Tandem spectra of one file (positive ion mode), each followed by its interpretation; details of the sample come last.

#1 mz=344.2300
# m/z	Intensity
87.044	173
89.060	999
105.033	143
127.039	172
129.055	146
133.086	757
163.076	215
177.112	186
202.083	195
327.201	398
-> heptaethylene glycol, OCCOCCOCCOCCOCCOCCOCCO or a close isomer (C14H30O8, [M+NH4]+). Likely class: Organooxygen compounds. It comes off at 351 s.
Peak formulas, by exact mass: 327.201 = C14H31O8+ loss of NH3 | 177.112 = C8H17O4+ | 163.076 = C10H11O2+ | 133.086 = C6H13O3+ | 129.055 = C6H9O3+ | 127.039 = C6H7O3+ | 105.033 = C7H5O+ | 89.060 = C4H9O2+ | 87.044 = C4H7O2+
Possible structures for C14H30O8 [M+NH4]+ (probability): heptaethylene glycol, OCCOCCOCCOCCOCCOCCOCCO 0.45 | not listed 0.55

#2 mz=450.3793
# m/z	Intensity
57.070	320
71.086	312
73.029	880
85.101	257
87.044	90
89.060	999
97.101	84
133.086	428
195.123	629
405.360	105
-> Likely formula C24H48O6 ([M+NH4]+, ion C24H52NO6+). It comes off at 353 s.
Peak formulas, by exact mass: 405.360 = C23H49O5+ loss of CH3NO | 195.123 = C8H19O5+ | 97.101 = C7H13+ | 87.044 = C4H7O2+ | 85.101 = C6H13+ | 73.029 = C3H5O2+ | 71.086 = C5H11+ | 57.070 = C4H9+
Possible structures for C24H48O6 [M+NH4]+ (probability): CCCCCCCCCCCCCCCOCCOCCOCCOCCOC=O (in silico) 0.20 | not listed 0.80

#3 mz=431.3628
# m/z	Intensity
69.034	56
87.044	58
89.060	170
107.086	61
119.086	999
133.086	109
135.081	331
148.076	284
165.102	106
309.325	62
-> Likely formula C27H46N2O2 ([M+H]+, ion C27H47N2O2+). Likely class: Benzene and substituted derivatives. It comes off at 354 s.
Peak formulas, by exact mass: 309.325 = C20H41N2+ | 165.102 = C9H13N2O+ | 148.076 = C9H10NO+ | 135.081 = C9H11O+ | 119.086 = C9H11+ | 107.086 = C8H11+ | 87.044 = C4H7O2+ | 69.034 = C4H5O+
Possible structures for C27H46N2O2 [M+H]+ (probability): CCCCCCCCCCCCCCCCCC(=O)NCCNC(=O)c1ccccc1 (in silico) 0.22 | not listed 0.78

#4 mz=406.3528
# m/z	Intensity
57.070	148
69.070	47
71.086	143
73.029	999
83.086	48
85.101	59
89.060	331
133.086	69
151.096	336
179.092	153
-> Likely formula C22H44O5 ([M+NH4]+, ion C22H48NO5+). It comes off at 354 s.
Peak formulas, by exact mass: 179.092 = C7H15O5+ | 151.096 = C6H15O4+ | 85.101 = C6H13+ | 83.086 = C6H11+ | 73.029 = C3H5O2+ | 71.086 = C5H11+ | 69.070 = C5H9+ | 57.070 = C4H9+
Possible structures for C22H44O5 [M+NH4]+ (probability): CCCCCCCCCCCCCCCOCCOCCOCCOC=O (in silico) 0.16 | not listed 0.84

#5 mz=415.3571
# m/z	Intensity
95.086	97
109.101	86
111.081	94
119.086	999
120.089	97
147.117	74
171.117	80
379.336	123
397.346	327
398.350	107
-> Ion formula C28H47O2+; adduct and structure open. It comes off at 357 s.
Peak formulas, by exact mass: 397.346 = C28H45O+ loss of H2O | 379.336 = C28H43+ loss of 2 H2O | 171.117 = C13H15+ | 147.117 = C11H15+ | 119.086 = C9H11+ | 111.081 = C7H11O+ | 109.101 = C8H13+ | 95.086 = C7H11+

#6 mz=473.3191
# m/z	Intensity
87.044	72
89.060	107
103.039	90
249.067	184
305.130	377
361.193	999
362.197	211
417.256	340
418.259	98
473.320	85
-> Likely formula C29H45O3P ([M+H]+, ion C29H46O3P+). Likely class: Benzene and substituted derivatives. It comes off at 357 s.
Peak formulas, by exact mass: 473.320 = C29H46O3P+ precursor | 417.256 = C25H38O3P+ loss of C4H8 | 361.193 = C21H30O3P+ | 305.130 = C17H22O3P+ | 249.067 = C13H14O3P+
Possible structures for C29H45O3P [M+H]+ (probability): CC(C)(C)c1ccc(OP(C)(=O)Oc2ccc(C(C)(C)C)cc2C(C)(C)C)c(C(C)(C)C)c1 0.25 | bis(2,4-ditert-butylphenyl) methyl phosphite, COP(Oc1ccc(C(C)(C)C)cc1C(C)(C)C)Oc1ccc(C(C)(C)C)cc1C(C)(C)C 0.14 | Cc1cc(C(C)(C)C)c(OP(O)Oc2ccc(C(C)(C)C)cc2C(C)(C)C)c(C(C)(C)C)c1 0.11 | not listed 0.50

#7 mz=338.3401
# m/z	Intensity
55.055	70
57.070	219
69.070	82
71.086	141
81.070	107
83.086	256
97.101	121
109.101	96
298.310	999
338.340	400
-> Ion formula C22H44NO+; adduct and structure open. It comes off at 361 s.
Peak formulas, by exact mass: 338.340 = C22H44NO+ precursor | 298.310 = C19H40NO+ loss of C3H4 | 109.101 = C8H13+ | 97.101 = C7H13+ | 83.086 = C6H11+ | 81.070 = C6H9+ | 71.086 = C5H11+ | 69.070 = C5H9+ | 57.070 = C4H9+ | 55.055 = C4H7+

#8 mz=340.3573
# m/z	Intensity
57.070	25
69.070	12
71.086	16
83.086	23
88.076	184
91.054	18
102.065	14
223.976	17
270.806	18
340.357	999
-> Likely formula C22H45NO ([M+H]+, ion C22H46NO+). It comes off at 369 s.
Peak formulas, by exact mass: 340.357 = C22H46NO+ precursor | 88.076 = C4H10NO+ | 83.086 = C6H11+ | 71.086 = C5H11+ | 69.070 = C5H9+ | 57.070 = C4H9+

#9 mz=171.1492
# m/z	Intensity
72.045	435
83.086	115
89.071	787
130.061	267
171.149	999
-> Likely formula C9H18N2O ([M+H]+, ion C9H19N2O+). It comes off at 378 s.
Peak formulas, by exact mass: 171.149 = C9H19N2O+ precursor | 89.071 = C3H9N2O+ loss of C6H10 | 83.086 = C6H11+ loss of C3H8N2O | 72.045 = C3H6NO+ loss of C6H13N
Possible structures for C9H18N2O [M+H]+ (probability): 3-Cyclohexyl-1,1-dimethylurea, CN(C)C(=O)NC1CCCCC1 0.10 | not listed 0.90

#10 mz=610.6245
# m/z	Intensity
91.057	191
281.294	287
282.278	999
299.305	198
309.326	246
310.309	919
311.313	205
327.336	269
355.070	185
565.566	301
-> Ion formula C38H80N3O2+; adduct and structure open. Another ion of the same compound would help confirm this. It comes off at 383 s.
Peak formulas, by exact mass: 565.566 = C36H73N2O2+ loss of C2H7N | 327.336 = C20H43N2O+ | 310.309 = C20H40NO+ | 309.326 = C20H41N2+ | 299.305 = C18H39N2O+ | 282.278 = C18H36NO+ | 281.294 = C18H37N2+

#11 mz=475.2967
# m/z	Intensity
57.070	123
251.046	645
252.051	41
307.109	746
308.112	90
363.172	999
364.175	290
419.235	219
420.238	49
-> Likely formula C28H43O4P ([M+H]+, ion C28H44O4P+). Likely class: Organic phosphoric acids and derivatives. It comes off at 391 s.
Peak formulas, by exact mass: 419.235 = C24H36O4P+ loss of C4H8 | 363.172 = C20H28O4P+ | 307.109 = C16H20O4P+ | 251.046 = C12H12O4P+ | 57.070 = C4H9+
Possible structures for C28H43O4P [M+H]+ (probability): bis(2,4-ditert-butylphenyl) hydrogen phosphate, CC(C)(C)c1ccc(OP(=O)(O)Oc2ccc(C(C)(C)C)cc2C(C)(C)C)c(C(C)(C)C)c1 0.30 | bis(2,6-ditert-butylphenyl) hydrogen phosphate, CC(C)(C)c1cccc(C(C)(C)C)c1OP(=O)(O)Oc1c(C(C)(C)C)cccc1C(C)(C)C 0.07 | CC(C)(C)CC(C)(C)c1ccc(OP(=O)(O)Oc2ccc(C(C)(C)CC(C)(C)C)cc2)cc1 0.04 | bis(3,5-ditert-butylphenyl) hydrogen phosphate, CC(C)(C)c1cc(OP(=O)(O)Oc2cc(C(C)(C)C)cc(C(C)(C)C)c2)cc(C(C)(C)C)c1 0.03 | not listed 0.56

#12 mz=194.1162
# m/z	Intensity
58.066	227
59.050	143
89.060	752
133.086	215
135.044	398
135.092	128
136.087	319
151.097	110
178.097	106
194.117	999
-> Ion formula C11H16NO2+; adduct and structure open. It comes off at 424 s.
Peak formulas, by exact mass: 194.117 = C11H16NO2+ precursor | 135.044 = C8H7O2+ loss of C3H9N | 59.050 = C3H7O+ | 58.066 = C3H8N+
Possible structures for C11H16NO2 [M]+ (probability): (4-carboxyphenyl)methyl-trimethylazanium, C[N+](C)(C)Cc1ccc(C(=O)O)cc1 0.41 | not listed 0.59

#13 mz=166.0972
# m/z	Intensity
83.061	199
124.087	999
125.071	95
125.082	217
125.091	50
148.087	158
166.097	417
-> Ion formula C8H12N3O+; adduct and structure open. It comes off at 452 s.
Peak formulas, by exact mass: 166.097 = C8H12N3O+ precursor | 148.087 = C8H10N3+ loss of H2O | 125.071 = C6H9N2O+ loss of C2H3N | 124.087 = C6H10N3+ loss of C2H2O | 83.061 = C4H7N2+ loss of C4H5NO

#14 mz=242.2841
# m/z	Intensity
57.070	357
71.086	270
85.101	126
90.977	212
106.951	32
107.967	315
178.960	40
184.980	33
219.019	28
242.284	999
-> Ion formula C16H36N+; adduct and structure open. Likely class: Organonitrogen compounds. It comes off at 460 s.
Peak formulas, by exact mass: 242.284 = C16H36N+ precursor | 85.101 = C6H13+ | 71.086 = C5H11+ | 57.070 = C4H9+

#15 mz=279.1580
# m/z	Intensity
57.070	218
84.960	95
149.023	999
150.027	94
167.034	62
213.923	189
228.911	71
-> Likely formula C16H22O4 ([M+H]+, ion C16H23O4+). Likely class: Benzene and substituted derivatives. It comes off at 531 s.
Peak formulas, by exact mass: 167.034 = C8H7O4+ | 149.023 = C8H5O3+ | 57.070 = C4H9+
Possible structures for C16H22O4 [M+H]+ (probability): Dibutyl phthalate, CCCCOC(=O)c1ccccc1C(=O)OCCCC 0.30 | Diisobutyl phthalate, CC(C)COC(=O)c1ccccc1C(=O)OCC(C)C 0.06 | not listed 0.64

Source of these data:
Sample origin: Rattus norvegicus
Mass spectrometer: Q Exactive
Preparation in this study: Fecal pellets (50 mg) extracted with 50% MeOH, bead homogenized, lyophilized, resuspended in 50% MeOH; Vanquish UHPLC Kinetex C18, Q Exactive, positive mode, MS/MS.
Material: feces
Study: ONR RatStudy
